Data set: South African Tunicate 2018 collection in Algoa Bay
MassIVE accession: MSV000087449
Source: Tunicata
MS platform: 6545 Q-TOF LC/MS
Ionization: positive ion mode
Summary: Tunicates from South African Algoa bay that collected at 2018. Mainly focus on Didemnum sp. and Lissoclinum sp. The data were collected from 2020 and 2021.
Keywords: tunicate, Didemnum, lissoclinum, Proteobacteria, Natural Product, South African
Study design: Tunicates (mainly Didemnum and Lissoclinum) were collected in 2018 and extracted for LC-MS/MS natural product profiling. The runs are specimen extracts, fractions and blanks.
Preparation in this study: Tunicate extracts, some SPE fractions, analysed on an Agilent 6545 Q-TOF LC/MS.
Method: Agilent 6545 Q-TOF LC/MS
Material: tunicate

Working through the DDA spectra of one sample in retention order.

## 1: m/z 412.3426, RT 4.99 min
81.0701   26
83.0855   69 C6H11+
85.0285   999 C4H5O2+
93.0926   15
95.0495   17
95.0854   30
97.1013   94 C7H13+
109.1010   17
111.1168   49 C8H15+
125.1318   20
144.1015   26
181.1598   17
184.0730   44
242.8746   17
251.2372   47 C17H31O+ (C7H15NO3 lost)
353.2694   105 C21H37O4+ (C3H9N lost)
412.3418   830 C24H46NO4+ (precursor)
Annotation: Level 3: CAR 17:1 | C24H45NO4 | [M+H]+.

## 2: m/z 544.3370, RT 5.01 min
81.0701   16 C6H9+
86.0965   154 C5H12N+
95.0855   20 C7H11+
104.1069   999 C5H14NO+
109.1010   10 C8H13+
146.9816   233 C2H5NaO4P+
184.0734   27
339.2892   109 C21H39O3+
361.2704   10
441.2394   18
485.2636   673 C23H43NaO7P+ (C3H9N lost)
544.3367   239 C26H52NNaO7P+ (precursor)
Annotation: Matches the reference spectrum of LPC 18:1: C26H52NO7P, ion [M+Na]+. Double-bond position and branching are not determined. Belongs to lysophosphatidylcholine.

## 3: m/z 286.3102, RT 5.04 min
83.0857   36 C6H11+
85.1013   120 C6H13+
97.1012   20 C7H13+ (C11H27NO lost)
113.8864   15
184.7789   20
251.1982   16
268.3000   103 C18H38N+ (H2O lost)
286.3102   999 C18H40NO+ (precursor)
Annotation: Ion C18H40NO+, likely [M+H]+ of C18H39NO; structure open.

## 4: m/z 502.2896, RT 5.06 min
86.0962   71 C5H12N+
93.0703   77 C7H9+
95.0853   79 C7H11+
120.9660   336
121.1001   53 C9H13+
147.1152   47
164.0079   179 C2H8NNaO4P+
184.0730   145
271.7924   52
307.6897   51
339.2881   397
361.2734   146
441.2383   131 C21H39NaO6P+ (C2H7NO lost)
459.2474   999 C21H41NaO7P+ (C2H5N lost)
502.2912   235 C23H46NNaO7P+ (precursor)
Annotation: The ion is C23H46NNaO7P+. Class: Glycerophospholipids.

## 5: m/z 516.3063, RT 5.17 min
81.0700   99 C6H9+
83.0856   111 C6H11+
95.0854   143 C7H11+
97.1010   89 C7H13+
107.0854   47 C8H11+
109.1009   54 C8H13+
111.1167   49 C8H15+
120.9660   935
121.1009   54 C9H13+
135.1167   61 C10H15+
145.9971   52 C2H6NNaO3P+
164.0081   918 C2H8NNaO4P+
184.0728   57
195.0034   41 C3H9NaO6P+
353.3047   999 C22H41O3+ (C2H7NNaO4P lost)
375.2864   91 C22H40NaO3+ (C2H8NO4P lost)
473.2637   974 C22H43NaO7P+ (C2H5N lost)
516.3047   559 C24H48NNaO7P+ (precursor)
Annotation: The ion is C24H48NNaO7P+. Class: Glycerophospholipids.

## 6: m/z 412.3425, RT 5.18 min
83.0857   29
85.0284   999 C4H5O2+
97.1015   31
121.1015   18
144.1011   36
184.0738   49
217.9628   23
251.2374   27
353.2678   123 C21H37O4+ (C3H9N lost)
371.1635   36
412.3419   764 C24H46NO4+ (precursor)
Annotation: Fragments are those of a acylcarnitine. Mass fits CAR 17:1, C24H45NO4, as [M+H]+.

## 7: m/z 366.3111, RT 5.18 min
81.0709   40
83.0860   16
95.0866   49
97.1024   10
109.1020   17
114.0661   188 C4H8N3O+
124.0875   12
253.2531   23
263.2479   64 C17H31N2+ (C4H9NO2 lost)
306.2904   24
320.2691   13
334.2848   999 C20H36N3O+ (CH4O lost)
348.3011   16
366.3107   682 C21H40N3O2+ (precursor)
Annotation: Ion formula probably C21H40N3O2+.

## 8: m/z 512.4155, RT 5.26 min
85.1013   32
87.0441   36
89.0597   999 C4H9O2+
107.0704   14
130.0863   13
131.0705   13
133.0858   736 C6H13O3+
140.0680   70
177.1120   196 C8H17O4+
184.0732   14
195.1228   18
221.1378   36
239.1491   35
283.1762   33
327.2010   506 C14H31O8+ (C12H27N lost)
512.4158   15 C26H58NO8+ (precursor)
Annotation: Ion C26H58NO8+, likely [M+NH4]+ of C26H54O8; structure open. Class: Organooxygen compounds.
Candidates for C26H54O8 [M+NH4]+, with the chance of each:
Dodecylheptaglycol, CCCCCCCCCCCCOCCOCCOCCOCCOCCOCCOCCO 30%
CCCCCCCCCCC(C)OCCOCCOCCOCCOCCOCCOCCO (in silico) 5%
something else 65%

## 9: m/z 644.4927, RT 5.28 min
86.0965   31
87.0440   71 C4H7O2+
89.0597   999 C4H9O2+
117.0910   16
131.0701   33
133.0858   722 C6H13O3+
146.9815   26
175.0969   18
177.1119   251 C8H17O4+
184.0735   51
221.1377   22
283.1753   25
371.2282   15
415.2549   26
459.2801   237 C20H43O11+ (C12H27N lost)
461.3219   82
585.3137   40
644.4890   27 C32H70NO11+ (precursor)
Annotation: Ion C32H70NO11+, likely [M+NH4]+ of C32H66O11; structure open. Class: Organooxygen compounds.
Candidates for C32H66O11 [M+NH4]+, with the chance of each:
CCCCCCCCCCCCOCCOCCOCCOCCOCCOCCOCCOCCOCCOCCO 37%
CC(C)CC(C)CC(CC(C)C)OCCOCCOCCOCCOCCOCCOCCOCCOCCOCCO 6%
CCCCCCCCCCC(C)OCCOCCOCCOCCOCCOCCOCCOCCOCCOCCO (in silico) 4%
something else 53%

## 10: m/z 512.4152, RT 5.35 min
75.0441   13
85.1012   37
87.0441   30
88.0393   11
89.0597   999 C4H9O2+
131.0701   12
133.0858   810 C6H13O3+
155.0106   11
177.1120   215 C8H17O4+
195.1229   14
221.1383   39
239.1485   48 C10H23O6+
283.1750   44 C12H27O7+
327.2011   611 C14H31O8+ (C12H27N lost)
495.3865   14
512.4144   19 C26H58NO8+ (precursor)
Annotation: Ion C26H58NO8+, likely [M+NH4]+ of C26H54O8; structure open. Class: Organooxygen compounds.
Candidates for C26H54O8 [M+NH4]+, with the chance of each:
Dodecylheptaglycol, CCCCCCCCCCCCOCCOCCOCCOCCOCCOCCOCCO 30%
CCCCCCCCCCC(C)OCCOCCOCCOCCOCCOCCOCCO (in silico) 5%
something else 65%

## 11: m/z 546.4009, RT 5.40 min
87.0442   103 C4H7O2+
89.0597   999
93.0698   49 C7H9+
104.1069   53
121.0647   363 C8H9O+
131.0707   51 C6H11O3+
133.0858   772
147.0804   117 C10H11O+
165.0910   286 C10H13O2+
177.1121   236
209.1171   123 C12H17O3+
247.2056   294 C17H27O+
291.2316   418 C19H31O2+
315.1806   49 C16H27O6+
335.2577   100
403.2325   274 C20H35O8+ (C9H21N lost)
487.2796   51
529.3732   353 C29H53O8+ (NH3 lost)
Annotation: The ion is C29H56NO8+. Class: Benzene and substituted derivatives.

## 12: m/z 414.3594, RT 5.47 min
85.0284   999 C4H5O2+
85.1012   30
87.9768   17
89.0598   33
95.0491   50 C6H7O+
99.0439   49 C5H7O2+
121.0649   49 C8H9O+
133.0856   25
144.1019   23
165.0905   31
253.2522   13
271.1542   70
271.2625   12
355.2841   105 C21H39O4+ (C3H9N lost)
414.3572   674 C24H48NO4+ (precursor)
Annotation: Fragments are those of a acylcarnitine. Mass fits CAR 17:0, C24H47NO4, as [M+H]+.

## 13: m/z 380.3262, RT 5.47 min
81.0702   42 C6H9+
83.0853   16
85.0646   14
95.0854   47 C7H11+
97.1010   25
109.1008   29
114.0661   238 C4H8N3O+
123.1161   16
158.9638   11
267.2673   32
277.2633   52 C18H33N2+ (C4H9NO2 lost)
320.3060   21
334.2846   113 C20H36N3O+ (C2H6O lost)
348.3007   999 C21H38N3O+ (CH4O lost)
362.3141   43
363.2444   11
380.3261   777 C22H42N3O2+ (precursor)
Annotation: The ion is C22H42N3O2+.

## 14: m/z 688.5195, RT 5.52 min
86.0963   16
87.0440   93 C4H7O2+
89.0597   999 C4H9O2+
107.0701   22 C4H11O3+
131.0702   32 C6H11O3+
133.0858   709 C6H13O3+
175.0962   11 C8H15O4+
177.1120   214 C8H17O4+
184.0730   64
221.1378   46 C10H21O5+
265.1650   15 C12H25O6+
283.1744   26 C12H27O7+
309.1886   11
327.1998   11 C14H31O8+
459.2769   15
503.3052   120 C22H47O12+ (C12H27N lost)
629.3417   10
688.5164   23 C34H74NO12+ (precursor)
Annotation: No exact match. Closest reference: Polidocanol, CCCCCCCCCCCCOCCOCCOCCOCCOCCOCCOCCOCCOCCO ([M+NH4]+ 600.4681), shifted by +88.0524 (+C4H8O2). Likely C34H70O12, observed as [M+NH4]+. The scaffold is a hypothesis.

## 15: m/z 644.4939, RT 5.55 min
87.0441   82 C4H7O2+
89.0597   999 C4H9O2+
107.0701   14 C4H11O3+
117.0905   11 C6H13O2+
131.0701   20 C6H11O3+
133.0857   688 C6H13O3+
175.0962   13 C8H15O4+
177.1120   239 C8H17O4+
184.0734   24
221.1378   41 C10H21O5+
239.1490   14 C10H23O6+
283.1752   23 C12H27O7+
371.2274   16 C16H35O9+
415.2553   11 C18H39O10+
459.2794   185 C20H43O11+ (C12H27N lost)
585.3140   10
644.4940   26 C32H70NO11+ (precursor)
Annotation: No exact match. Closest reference: Polidocanol, CCCCCCCCCCCCOCCOCCOCCOCCOCCOCCOCCOCCOCCO ([M+NH4]+ 600.4681), shifted by +44.0262 (+C2H4O). Ion C32H70NO11+, neutral C32H66O11. Treat the relationship as a lead only.

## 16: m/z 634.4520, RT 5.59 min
85.1013   185 C6H13+ from *CCCCCC
87.0441   165 C4H7O2+
89.0597   999 C4H9O2+ from *CCOCCO
121.0647   256 C8H9O+
131.0702   76 C6H11O3+
133.0858   764 C6H13O3+ from *CCOCCOCCO
135.0804   78 C9H11O+
147.0804   138 C10H11O+
149.0960   109 C10H13O+
165.0908   157 C10H13O2+
177.1121   229 C8H17O4+ from *CCOCCOCCOCCO
184.0731   130
209.1168   64 C12H17O3+
247.2056   237 C17H27O+ from *CCOc1ccc(CCCCCCCCC)cc1
291.2316   384 C19H31O2+ from *CCOCCOc1ccc(CCCCCCCCC)cc1
335.2578   76 C21H35O3+ from *CCOCCOCCOc1ccc(CCCCCCCCC)cc1
617.4252   130 C33H61O10+ (NH3 lost)
634.4547   65 C33H64NO10+ (precursor)
Annotation: Putatively Nonoxynol-9 (C33H60O10, [M+NH4]+): CCCCCCCCCc1ccc(OCCOCCOCCOCCOCCOCCOCCOCCOCCO)cc1. (Benzenoids / Phenol ethers)

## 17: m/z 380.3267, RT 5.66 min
81.0702   49 C6H9+
83.0854   27
85.0647   21
85.1010   15
89.0596   19
95.0855   57 C7H11+
97.1008   18
109.1009   22
114.0662   210 C4H8N3O+
123.1166   14
195.1219   30
267.2672   30
277.2648   76 C18H33N2+ (C4H9NO2 lost)
320.3038   18
322.2848   15
334.2842   59 C20H36N3O+ (C2H6O lost)
348.3009   999 C21H38N3O+ (CH4O lost)
380.3257   619 C22H42N3O2+ (precursor)
Annotation: The ion is C22H42N3O2+.

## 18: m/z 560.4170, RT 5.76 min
85.1013   423 C6H13+
87.0441   127 C4H7O2+
89.0597   999
121.0647   441 C8H9O+
133.0859   782
147.0804   155 C10H11O+
165.0913   330 C10H13O2+
177.1121   314
184.0740   55
191.1057   51 C12H15O2+
209.1172   176 C12H17O3+
261.2210   278 C18H29O+
305.2470   454 C20H33O2+
349.2736   101
403.2331   381 C20H35O8+ (C10H23N lost)
501.2938   48
543.3917   298 C30H55O8+ (NH3 lost)
560.4099   64 C30H58NO8+ (precursor)
Annotation: Ion C30H58NO8+, likely [M+NH4]+ of C30H54O8; structure open.

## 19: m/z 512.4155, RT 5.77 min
85.1012   182 C6H13+
87.0440   39
89.0597   999 C4H9O2+
97.1012   31
99.1168   26
104.1069   92
105.1103   40
111.1167   35
117.0912   49 C6H13O2+
133.0858   560 C6H13O3+
177.1120   175 C8H17O4+
213.2210   25
221.1382   24
239.1485   27
257.2479   74 C16H33O2+
301.2750   57
327.2022   75 C14H31O8+ (C12H27N lost)
495.3894   136 C26H55O8+ (NH3 lost)
Annotation: The ion is C26H58NO8+. Class: Organooxygen compounds.

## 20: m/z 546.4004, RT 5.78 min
85.1014   101 C6H13+
87.0441   72 C4H7O2+
89.0597   999
91.0545   71 C7H7+
119.0493   86 C8H7O+
121.0648   594 C8H9O+
133.0859   744
135.0806   363 C9H11O+
147.0802   132 C10H11O+
149.0961   239 C10H13O+
165.0910   213 C10H13O2+
177.1119   239
184.0733   113
247.2055   90 C17H27O+
291.2314   421 C19H31O2+
335.2578   72
403.2346   72 C20H35O8+ (C9H21N lost)
529.3740   210 C29H53O8+ (NH3 lost)
Annotation: The ion is C29H56NO8+. Class: Benzene and substituted derivatives.
